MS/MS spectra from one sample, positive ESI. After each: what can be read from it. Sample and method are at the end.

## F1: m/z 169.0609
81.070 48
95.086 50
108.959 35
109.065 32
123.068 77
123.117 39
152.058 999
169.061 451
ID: C7H9N2O3+; most likely C7H8N2O3 as [M+H]+. No structure assigned. Likely class: Benzene and substituted derivatives. RT = 12.6 min.
Chance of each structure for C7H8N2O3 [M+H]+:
- 0.35 2-methoxy-5-nitroaniline, COc1ccc([N+](=O)[O-])cc1N
- 0.27 2-Methoxy-4-nitroaniline, COc1cc([N+](=O)[O-])ccc1N
- 0.38 none of these
Assigned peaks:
- 169.061 = precursor
- 152.058 = C7H8N2O2+•
- 81.070 = C6H9+ (CN2O3 lost)

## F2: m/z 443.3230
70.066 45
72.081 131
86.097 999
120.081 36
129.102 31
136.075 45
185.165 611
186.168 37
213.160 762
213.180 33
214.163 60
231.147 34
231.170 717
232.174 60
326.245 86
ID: C22H43N4O5+; most likely C22H42N4O5 as [M+H]+. No structure assigned. Likely class: Polypeptides. RT = 12.7 min.
Chance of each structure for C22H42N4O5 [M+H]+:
- 0.11 CC(C)CC(NC(=O)C(NC(=O)C(CC(C)C)NC(=O)C(N)C(C)C)C(C)C)C(=O)O
- 0.89 none of these
Assigned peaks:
- 326.245 = C17H32N3O3+ (C5H11NO2 lost)
- 231.170 = C11H23N2O3+
- 213.160 = C11H21N2O2+
- 185.165 = C10H21N2O+
- 136.075 = C8H10NO+
- 86.097 = C5H12N+
- 72.081 = C4H10N+
- 70.066 = C4H8N+

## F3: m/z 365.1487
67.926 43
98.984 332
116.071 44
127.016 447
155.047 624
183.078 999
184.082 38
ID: The ion is C12H31O8P2+. Likely class: Organic phosphoric acids and derivatives. RT = 13.4 min.
Assigned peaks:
- 183.078 = C6H16O4P+ (C6H15O4P lost)
- 155.047 = C4H12O4P+
- 127.016 = C2H8O4P+
- 98.984 = H4O4P+

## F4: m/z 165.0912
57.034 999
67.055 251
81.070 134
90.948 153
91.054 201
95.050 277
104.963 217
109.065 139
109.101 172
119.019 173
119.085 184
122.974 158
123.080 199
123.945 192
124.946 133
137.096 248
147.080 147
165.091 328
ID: The ion is C10H13O2+. RT = 13.6 min.
Assigned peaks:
- 165.091 = precursor
- 147.080 = C10H11O+ (H2O lost)
- 137.096 = C9H13O+ (CO lost)
- 123.080 = C8H11O+ (C2H2O lost)
- 119.085 = C9H11+ (CH2O2 lost)
- 109.101 = C8H13+ (C2O2 lost)
- 109.065 = C7H9O+ (C3H4O lost)
- 95.050 = C6H7O+ (C4H6O lost)
- 91.054 = C7H7+ (C3H6O2 lost)
- 81.070 = C6H9+ (C4H4O2 lost)
- 67.055 = C5H7+ (C5H6O2 lost)
- 57.034 = C3H5O+ (C7H8O lost)

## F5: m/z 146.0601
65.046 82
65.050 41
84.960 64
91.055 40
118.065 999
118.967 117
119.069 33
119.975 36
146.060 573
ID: The ion is C9H8NO+. RT = 12.3 min.
Assigned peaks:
- 146.060 = precursor
- 118.065 = C8H8N+ (CO lost)
- 91.055 = C7H7+ (C2HNO lost)

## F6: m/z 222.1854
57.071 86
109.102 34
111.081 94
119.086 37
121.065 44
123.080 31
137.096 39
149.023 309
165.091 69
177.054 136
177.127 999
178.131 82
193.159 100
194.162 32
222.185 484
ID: The ion is C14H24NO+. Likely class: Benzene and substituted derivatives. RT = 13.6 min.
Assigned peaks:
- 222.185 = precursor
- 193.159 = C13H21O+ (CH3N lost)
- 177.127 = C12H17O+ (C2H7N lost)
- 121.065 = C8H9O+ (C6H15N lost)
- 111.081 = C7H11O+ (C7H13N lost)
- 57.071 = C4H9+ (C10H15NO lost)

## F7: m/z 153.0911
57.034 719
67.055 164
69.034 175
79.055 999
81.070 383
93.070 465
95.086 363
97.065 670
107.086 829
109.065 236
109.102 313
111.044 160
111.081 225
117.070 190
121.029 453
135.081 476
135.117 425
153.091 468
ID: C9H13O2+; most likely C9H12O2 as [M+H]+. No structure assigned. RT = 13.2 min.
Chance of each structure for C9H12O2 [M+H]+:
- 0.07 2-Propenyl 2,4-hexadienoate, C=CCOC(=O)C=CC=CC
- 0.04 [(2Z,4Z)-hepta-2,4,6-trienyl] acetate, C=CC=CC=CCOC(C)=O
- 0.89 none of these
Assigned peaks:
- 153.091 = precursor
- 135.081 = C9H11O+ (H2O lost)
- 117.070 = C9H9+ (2 H2O lost)
- 111.081 = C7H11O+ (C2H2O lost)
- 111.044 = C6H7O2+ (C3H6 lost)
- 109.102 = C8H13+ (CO2 lost)
- 109.065 = C7H9O+ (C2H4O lost)
- 107.086 = C8H11+ (CH2O2 lost)
- 97.065 = C6H9O+ (C3H4O lost)
- 95.086 = C7H11+ (C2H2O2 lost)
- 93.070 = C7H9+ (C2H4O2 lost)
- 81.070 = C6H9+ (C3H4O2 lost)
- 79.055 = C6H7+ (C3H6O2 lost)
- 69.034 = C4H5O+ (C5H8O lost)
- 67.055 = C5H7+ (C4H6O2 lost)
- 57.034 = C3H5O+ (C6H8O lost)

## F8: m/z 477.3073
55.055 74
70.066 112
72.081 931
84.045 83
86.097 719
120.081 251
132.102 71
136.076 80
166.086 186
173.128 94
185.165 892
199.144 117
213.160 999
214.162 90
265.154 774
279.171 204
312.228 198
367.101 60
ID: C25H41N4O5+; most likely C25H40N4O5 as [M+H]+. No structure assigned. RT = 13.4 min.
Chance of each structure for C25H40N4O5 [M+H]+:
- 0.19 CCC(C)C(N)C(=O)NC(C(=O)NC(C(=O)NC(Cc1ccccc1)C(=O)O)C(C)C)C(C)C (in silico)
- 0.03 CC(C)CC(N)C(=O)NC(C(=O)NC(C(=O)NC(Cc1ccccc1)C(=O)O)C(C)C)C(C)C (in silico)
- 0.78 none of these
Assigned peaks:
- 312.228 = C16H30N3O3+ (C9H11NO2 lost)
- 279.171 = C15H23N2O3+ (C10H18N2O2 lost)
- 265.154 = C14H21N2O3+
- 213.160 = C11H21N2O2+
- 199.144 = C10H19N2O2+
- 185.165 = C10H21N2O+
- 173.128 = C8H17N2O2+
- 166.086 = C9H12NO2+
- 136.076 = C8H10NO+
- 132.102 = C6H14NO2+
- 120.081 = C8H10N+
- 86.097 = C5H12N+
- 84.045 = C4H6NO+
- 72.081 = C4H10N+
- 70.066 = C4H8N+
- 55.055 = C4H7+

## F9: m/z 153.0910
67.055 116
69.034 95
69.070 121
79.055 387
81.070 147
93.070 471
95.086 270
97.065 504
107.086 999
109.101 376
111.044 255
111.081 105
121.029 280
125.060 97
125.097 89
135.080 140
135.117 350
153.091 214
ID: C9H13O2+; most likely C9H12O2 as [M+H]+. No structure assigned. RT = 12.8 min.
Chance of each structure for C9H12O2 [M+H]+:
- 0.07 2-Propenyl 2,4-hexadienoate, C=CCOC(=O)C=CC=CC
- 0.04 [(2Z,4Z)-hepta-2,4,6-trienyl] acetate, C=CC=CC=CCOC(C)=O
- 0.89 none of these
Assigned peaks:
- 153.091 = precursor
- 135.080 = C9H11O+ (H2O lost)
- 125.097 = C8H13O+ (CO lost)
- 125.060 = C7H9O2+ (C2H4 lost)
- 111.081 = C7H11O+ (C2H2O lost)
- 111.044 = C6H7O2+ (C3H6 lost)
- 109.101 = C8H13+ (CO2 lost)
- 107.086 = C8H11+ (CH2O2 lost)
- 97.065 = C6H9O+ (C3H4O lost)
- 95.086 = C7H11+ (C2H2O2 lost)
- 93.070 = C7H9+ (C2H4O2 lost)
- 81.070 = C6H9+ (C3H4O2 lost)
- 79.055 = C6H7+ (C3H6O2 lost)
- 69.070 = C5H9+ (C4H4O2 lost)
- 69.034 = C4H5O+ (C5H8O lost)
- 67.055 = C5H7+ (C4H6O2 lost)

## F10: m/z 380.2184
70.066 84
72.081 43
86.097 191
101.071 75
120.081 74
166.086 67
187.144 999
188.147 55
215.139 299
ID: C19H30N3O5+; most likely C19H29N3O5 as [M+H]+. No structure assigned. Likely class: Polypeptides. RT = 11.8 min.
Chance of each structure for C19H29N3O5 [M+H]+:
- 0.44 Thr-Ile-Phe, CCC(C)C(NC(=O)C(N)C(C)O)C(=O)NC(Cc1ccccc1)C(=O)O
- 0.07 Thr-Leu-Phe, CC(C)CC(NC(=O)C(N)C(C)O)C(=O)NC(Cc1ccccc1)C(=O)O
- 0.49 none of these
Assigned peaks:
- 215.139 = C10H19N2O3+ (C9H11NO2 lost)
- 187.144 = C9H19N2O2+ (C10H11NO3 lost)
- 166.086 = C9H12NO2+
- 120.081 = C8H10N+
- 101.071 = C4H9N2O+
- 86.097 = C5H12N+
- 72.081 = C4H10N+
- 70.066 = C4H8N+

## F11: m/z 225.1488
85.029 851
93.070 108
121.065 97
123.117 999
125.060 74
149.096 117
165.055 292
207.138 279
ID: The ion is C13H21O3+. RT = 11.9 min.
Assigned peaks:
- 207.138 = C13H19O2+ (H2O lost)
- 149.096 = C10H13O+ (C3H8O2 lost)
- 125.060 = C7H9O2+ (C6H12O lost)
- 123.117 = C9H15+ (C4H6O3 lost)
- 121.065 = C8H9O+ (C5H12O2 lost)
- 93.070 = C7H9+ (C6H12O3 lost)
- 85.029 = C4H5O2+ (C9H16O lost)

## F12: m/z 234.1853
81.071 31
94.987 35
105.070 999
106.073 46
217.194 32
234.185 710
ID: The ion is C15H24NO+. RT = 12.9 min.
Assigned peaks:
- 234.185 = precursor
- 105.070 = C8H9+ (C7H15NO lost)

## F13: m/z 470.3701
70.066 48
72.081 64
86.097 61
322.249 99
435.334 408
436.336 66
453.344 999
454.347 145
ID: C24H48N5O4+; most likely C24H44N4O4 as [M+NH4]+. No structure assigned. RT = 12.3 min.
Chance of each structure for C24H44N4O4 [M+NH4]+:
- 0.34 O=C1CCCCCNC(=O)CCCCCNC(=O)CCCCCNC(=O)CCCCCN1
- 0.06 CC(C)CC1NC(=O)C(CC(C)C)NC(=O)C(CC(C)C)NC(=O)C(CC(C)C)NC1=O
- 0.60 none of these
Assigned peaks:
- 453.344 = C24H45N4O4+ (NH3 lost)
- 435.334 = C24H43N4O3+ (H2O + NH3 lost)
- 322.249 = C18H32N3O2+ (C6H16N2O2 lost)
- 86.097 = C5H12N+
- 72.081 = C4H10N+
- 70.066 = C4H8N+

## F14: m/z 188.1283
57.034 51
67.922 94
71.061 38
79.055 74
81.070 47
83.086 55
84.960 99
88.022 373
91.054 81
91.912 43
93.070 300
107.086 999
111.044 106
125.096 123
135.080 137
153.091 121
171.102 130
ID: C9H18NO3+; most likely C9H14O3 as [M+NH4]+. No structure assigned. RT = 12.8 min.
Assigned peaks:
- 171.102 = C9H15O3+ (NH3 lost)
- 153.091 = C9H13O2+ (H2O + NH3 lost)
- 135.080 = C9H11O+ (2 H2O + NH3 lost)
- 125.096 = C8H13O+ (CH5NO2 lost)
- 111.044 = C6H7O2+ (C3H11NO lost)
- 107.086 = C8H11+ (CH7NO3 lost)
- 93.070 = C7H9+ (C2H9NO3 lost)
- 91.054 = C7H7+ (C2H11NO3 lost)
- 83.086 = C6H11+ (C3H7NO3 lost)
- 81.070 = C6H9+ (C3H9NO3 lost)
- 79.055 = C6H7+ (C3H11NO3 lost)
- 57.034 = C3H5O+ (C6H13NO2 lost)

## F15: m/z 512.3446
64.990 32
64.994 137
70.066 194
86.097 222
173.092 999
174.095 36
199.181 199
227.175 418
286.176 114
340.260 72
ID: C25H46N5O6+; most likely C25H45N5O6 as [M+H]+. No structure assigned. RT = 12.6 min.
Assigned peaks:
- 340.260 = C18H34N3O3+ (C7H12N2O3 lost)
- 286.176 = C13H24N3O4+
- 227.175 = C12H23N2O2+
- 199.181 = C11H23N2O+
- 173.092 = C7H13N2O3+
- 86.097 = C5H12N+
- 70.066 = C4H8N+

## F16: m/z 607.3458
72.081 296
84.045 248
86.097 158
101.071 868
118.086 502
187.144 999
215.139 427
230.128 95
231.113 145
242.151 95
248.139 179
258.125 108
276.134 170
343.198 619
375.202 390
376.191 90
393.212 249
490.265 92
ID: C29H47N6O8+; most likely C29H46N6O8 as [M+H]+. No structure assigned. Likely class: Carboxylic acids and derivatives. RT = 12.8 min.
Chance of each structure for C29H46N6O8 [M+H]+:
- 0.06 CC(C)CC(NC(=O)C(N)C(C)O)C(=O)NC(CCC(N)=O)C(=O)NC(Cc1ccccc1)C(=O)NC(C(=O)O)C(C)C (in silico)
- 0.06 CCC(C)C(NC(=O)C(N)C(C)O)C(=O)NC(CCC(N)=O)C(=O)NC(Cc1ccccc1)C(=O)NC(C(=O)O)C(C)C (in silico)
- 0.88 none of these
Assigned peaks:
- 490.265 = C24H36N5O6+ (C5H11NO2 lost)
- 375.202 = C18H31O8+
- 343.198 = C15H27N4O5+
- 276.134 = C14H18N3O3+
- 258.125 = C14H16N3O2+
- 248.139 = C13H18N3O2+
- 242.151 = C11H20N3O3+
- 231.113 = C13H15N2O2+
- 215.139 = C10H19N2O3+
- 187.144 = C9H19N2O2+
- 118.086 = C5H12NO2+
- 101.071 = C4H9N2O+
- 86.097 = C5H12N+
- 84.045 = C4H6NO+
- 72.081 = C4H10N+

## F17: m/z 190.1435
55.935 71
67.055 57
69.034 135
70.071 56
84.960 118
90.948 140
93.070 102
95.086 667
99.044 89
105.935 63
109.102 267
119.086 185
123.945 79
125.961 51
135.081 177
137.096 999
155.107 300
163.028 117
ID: C9H20NO3+; most likely C9H16O3 as [M+NH4]+. No structure assigned. RT = 13.4 min.
Assigned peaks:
- 155.107 = C9H15O2+ (H2O + NH3 lost)
- 137.096 = C9H13O+ (2 H2O + NH3 lost)
- 119.086 = C9H11+ (H9NO3 lost)
- 109.102 = C8H13+ (CH7NO3 lost)
- 99.044 = C5H7O2+ (C4H13NO lost)
- 95.086 = C7H11+ (C2H9NO3 lost)
- 93.070 = C7H9+ (C2H11NO3 lost)
- 69.034 = C4H5O+ (C5H15NO2 lost)
- 67.055 = C5H7+ (C4H13NO3 lost)

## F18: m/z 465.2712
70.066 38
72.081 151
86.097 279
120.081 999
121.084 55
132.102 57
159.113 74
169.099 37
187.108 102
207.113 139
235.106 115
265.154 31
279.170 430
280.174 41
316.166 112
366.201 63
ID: C23H37N4O6+; most likely C23H36N4O6 as [M+H]+. No structure assigned. Likely class: Polypeptides. RT = 12.9 min.
Chance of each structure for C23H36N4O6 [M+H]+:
- 0.11 CC(C)CC(NC(=O)C(Cc1ccccc1)NC(=O)C(CO)NC(=O)C(N)C(C)C)C(=O)O (in silico)
- 0.05 CCC(C)C(NC(=O)C(Cc1ccccc1)NC(=O)C(CO)NC(=O)C(N)C(C)C)C(=O)O (in silico)
- 0.84 none of these
Assigned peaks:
- 316.166 = C17H22N3O3+ (C6H15NO3 lost)
- 279.170 = C15H23N2O3+ (C8H14N2O3 lost)
- 207.113 = C11H15N2O2+
- 187.108 = C8H15N2O3+
- 159.113 = C7H15N2O2+
- 132.102 = C6H14NO2+
- 120.081 = C8H10N+
- 86.097 = C5H12N+
- 72.081 = C4H10N+

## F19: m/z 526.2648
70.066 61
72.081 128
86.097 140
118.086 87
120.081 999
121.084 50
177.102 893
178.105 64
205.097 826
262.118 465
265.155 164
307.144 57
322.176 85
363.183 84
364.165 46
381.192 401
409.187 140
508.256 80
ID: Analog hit: PheGlyGlyPhe | NC(Cc1ccccc1)C(=O)NCC(=O)NCC(=O)NC(Cc1ccccc1)C(=O)O | [M+H]+ | delta +99.0684 | +C5H9NO. Formula C27H35N5O6, [M+H]+. Treat the relationship as a lead only. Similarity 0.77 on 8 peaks. RT = 13.4 min.
Assigned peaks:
- 508.256 = C27H34N5O5+ (H2O lost)
- 409.187 = C22H25N4O4+ (C5H11NO2 lost)
- 381.192 = C21H25N4O3+ (C6H11NO3 lost)
- 322.176 = C16H24N3O4+
- 265.155 = C14H21N2O3+
- 262.118 = C13H16N3O3+
- 205.097 = C11H13N2O2+
- 177.102 = C10H13N2O+
- 120.081 = C8H10N+

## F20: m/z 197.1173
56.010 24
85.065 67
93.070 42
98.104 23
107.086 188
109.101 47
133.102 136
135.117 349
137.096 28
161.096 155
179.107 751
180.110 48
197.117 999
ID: C11H16O3, seen as [M+H]+. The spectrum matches Loliolide, CC1(C)CC(O)CC2(C)OC(=O)C=C12 (MSI level 2). Class: Benzofurans. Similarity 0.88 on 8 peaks. RT = 12.3 min.
Assigned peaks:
- 197.117 = precursor
- 179.107 = C11H15O2+ (H2O lost)
- 161.096 = C11H13O+ (2 H2O lost)
- 137.096 = C9H13O+ (C2H4O2 lost)
- 135.117 = C10H15+ (CH2O3 lost)
- 133.102 = C10H13+ (CH2O2 + H2O lost)
- 109.101 = C8H13+ (C3H4O3 lost)
- 107.086 = C8H11+ (C3H6O3 lost)
- 93.070 = C7H9+ (C4H8O3 lost)

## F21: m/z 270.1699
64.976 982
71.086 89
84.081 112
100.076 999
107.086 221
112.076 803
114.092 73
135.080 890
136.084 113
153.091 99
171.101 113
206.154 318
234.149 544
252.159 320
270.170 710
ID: C14H24NO4+; most likely C14H23NO4 as [M+H]+. No structure assigned. RT = 13.0 min.
Assigned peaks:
- 270.170 = precursor
- 252.159 = C14H22NO3+ (H2O lost)
- 234.149 = C14H20NO2+ (2 H2O lost)
- 206.154 = C13H20NO+ (CH2O2 + H2O lost)
- 171.101 = C9H15O3+ (C5H9NO lost)
- 153.091 = C9H13O2+ (C5H11NO2 lost)
- 135.080 = C9H11O+ (C5H13NO3 lost)
- 114.092 = C6H12NO+ (C8H12O3 lost)
- 112.076 = C6H10NO+ (C8H14O3 lost)
- 107.086 = C8H11+ (C6H13NO4 lost)
- 100.076 = C5H10NO+ (C9H14O3 lost)
- 84.081 = C5H10N+ (C9H14O4 lost)
- 71.086 = C5H11+ (C9H13NO4 lost)

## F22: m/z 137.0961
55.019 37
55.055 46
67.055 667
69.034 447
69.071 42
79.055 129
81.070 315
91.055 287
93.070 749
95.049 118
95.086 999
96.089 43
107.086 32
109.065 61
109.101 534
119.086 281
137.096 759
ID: The ion is C9H13O+. RT = 13.6 min.
Assigned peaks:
- 137.096 = precursor
- 119.086 = C9H11+ (H2O lost)
- 109.101 = C8H13+ (CO lost)
- 109.065 = C7H9O+ (C2H4 lost)
- 95.086 = C7H11+ (C2H2O lost)
- 95.049 = C6H7O+ (C3H6 lost)
- 93.070 = C7H9+ (C2H4O lost)
- 91.055 = C7H7+ (C2H6O lost)
- 81.070 = C6H9+ (C3H4O lost)
- 79.055 = C6H7+ (C3H6O lost)
- 69.071 = C5H9+ (C4H4O lost)
- 69.034 = C4H5O+ (C5H8 lost)
- 67.055 = C5H7+ (C4H6O lost)
- 55.055 = C4H7+ (C5H6O lost)

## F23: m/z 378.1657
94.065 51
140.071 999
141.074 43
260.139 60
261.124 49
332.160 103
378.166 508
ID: C18H24N3O6+; most likely C18H23N3O6 as [M+H]+. No structure assigned. RT = 13.5 min.
Assigned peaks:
- 378.166 = precursor
- 332.160 = C17H22N3O4+ (CH2O2 lost)
- 261.124 = C14H17N2O3+ (C4H7NO3 lost)
- 140.071 = C7H10NO2+
- 94.065 = C6H8N+

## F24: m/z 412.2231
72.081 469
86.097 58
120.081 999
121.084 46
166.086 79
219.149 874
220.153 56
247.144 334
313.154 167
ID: C23H30N3O4+; most likely C23H29N3O4 as [M+H]+. No structure assigned. RT = 12.8 min.
Chance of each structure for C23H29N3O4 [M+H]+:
- 0.30 Val-Phe-Phe, CC(C)C(N)C(=O)NC(Cc1ccccc1)C(=O)NC(Cc1ccccc1)C(=O)O
- 0.04 Phe-Val-Phe, CC(C)C(NC(=O)C(N)Cc1ccccc1)C(=O)NC(Cc1ccccc1)C(=O)O
- 0.66 none of these
Assigned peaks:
- 313.154 = C18H21N2O3+ (C5H9NO lost)
- 247.144 = C14H19N2O2+ (C9H11NO2 lost)
- 219.149 = C13H19N2O+ (C10H11NO3 lost)
- 166.086 = C9H12NO2+
- 120.081 = C8H10N+
- 86.097 = C5H12N+
- 72.081 = C4H10N+

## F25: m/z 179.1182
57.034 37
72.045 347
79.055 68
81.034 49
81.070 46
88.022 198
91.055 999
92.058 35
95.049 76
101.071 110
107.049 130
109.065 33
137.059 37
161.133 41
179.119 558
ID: The ion is C10H15N2O+. Likely class: Benzene and substituted derivatives. RT = 12.1 min.
Assigned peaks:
- 179.119 = precursor
- 107.049 = C7H7O+ (C3H8N2 lost)
- 101.071 = C4H9N2O+ (C6H6 lost)
- 95.049 = C6H7O+ (C4H8N2 lost)
- 91.055 = C7H7+ (C3H8N2O lost)
- 81.070 = C6H9+ (C4H6N2O lost)
- 81.034 = C5H5O+ (C5H10N2 lost)
- 79.055 = C6H7+ (C4H8N2O lost)
- 72.045 = C3H6NO+ (C7H9N lost)

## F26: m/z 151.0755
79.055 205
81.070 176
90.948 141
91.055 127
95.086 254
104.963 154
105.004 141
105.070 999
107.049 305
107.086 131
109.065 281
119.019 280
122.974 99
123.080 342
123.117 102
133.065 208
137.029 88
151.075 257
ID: The ion is C9H11O2+. RT = 12.5 min.
Assigned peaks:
- 151.075 = precursor
- 133.065 = C9H9O+ (H2O lost)
- 123.080 = C8H11O+ (CO lost)
- 109.065 = C7H9O+ (C2H2O lost)
- 107.086 = C8H11+ (CO2 lost)
- 107.049 = C7H7O+ (C2H4O lost)
- 105.070 = C8H9+ (CH2O2 lost)
- 95.086 = C7H11+ (C2O2 lost)
- 91.055 = C7H7+ (C2H4O2 lost)
- 81.070 = C6H9+ (C3H2O2 lost)
- 79.055 = C6H7+ (C3H4O2 lost)

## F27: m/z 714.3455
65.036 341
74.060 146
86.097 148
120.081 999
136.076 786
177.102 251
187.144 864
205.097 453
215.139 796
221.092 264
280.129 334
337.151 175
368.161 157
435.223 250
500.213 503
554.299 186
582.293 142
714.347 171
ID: C34H48N7O10+; most likely C34H47N7O10 as [M+H]+. No structure assigned. RT = 12.3 min.
Assigned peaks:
- 714.347 = precursor
- 582.293 = C30H40N5O7+ (C4H8N2O3 lost)
- 368.161 = C20H22N3O4+
- 280.129 = C13H18N3O4+
- 221.092 = C11H13N2O3+
- 215.139 = C10H19N2O3+
- 205.097 = C11H13N2O2+
- 187.144 = C9H19N2O2+
- 177.102 = C10H13N2O+
- 136.076 = C8H10NO+
- 120.081 = C8H10N+
- 86.097 = C5H12N+
- 74.060 = C3H8NO+

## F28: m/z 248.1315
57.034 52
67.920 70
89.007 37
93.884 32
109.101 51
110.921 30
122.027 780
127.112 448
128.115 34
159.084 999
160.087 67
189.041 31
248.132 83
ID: C11H22NO3S+; most likely C11H21NO3S as [M+H]+. No structure assigned. Likely class: Carboxylic acids and derivatives. RT = 13.1 min.
Chance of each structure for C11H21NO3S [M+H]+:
- 0.10 CCCCCC(=O)CCSCC(N)C(=O)O (in silico)
- 0.90 none of these
Assigned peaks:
- 248.132 = precursor
- 159.084 = C8H15OS+ (C3H7NO2 lost)
- 127.112 = C8H15O+ (C3H7NO2S lost)
- 122.027 = C3H8NO2S+ (C8H14O lost)
- 109.101 = C8H13+ (C3H9NO3S lost)
- 57.034 = C3H5O+ (C8H17NO2S lost)

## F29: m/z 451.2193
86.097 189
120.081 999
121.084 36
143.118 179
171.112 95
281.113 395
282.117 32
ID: C21H31N4O7+; most likely C21H30N4O7 as [M+H]+. No structure assigned. Likely class: Polypeptides. RT = 12.1 min.
Assigned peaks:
- 281.113 = C13H17N2O5+ (C8H14N2O2 lost)
- 171.112 = C8H15N2O2+
- 143.118 = C7H15N2O+
- 120.081 = C8H10N+
- 86.097 = C5H12N+

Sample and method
Organism: Pavona decussata
MS platform: ThermoTM Q-ExactiveTM mass spectrometer
Preparation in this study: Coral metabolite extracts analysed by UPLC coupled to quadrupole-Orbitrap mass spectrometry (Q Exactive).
Material: coral
Project: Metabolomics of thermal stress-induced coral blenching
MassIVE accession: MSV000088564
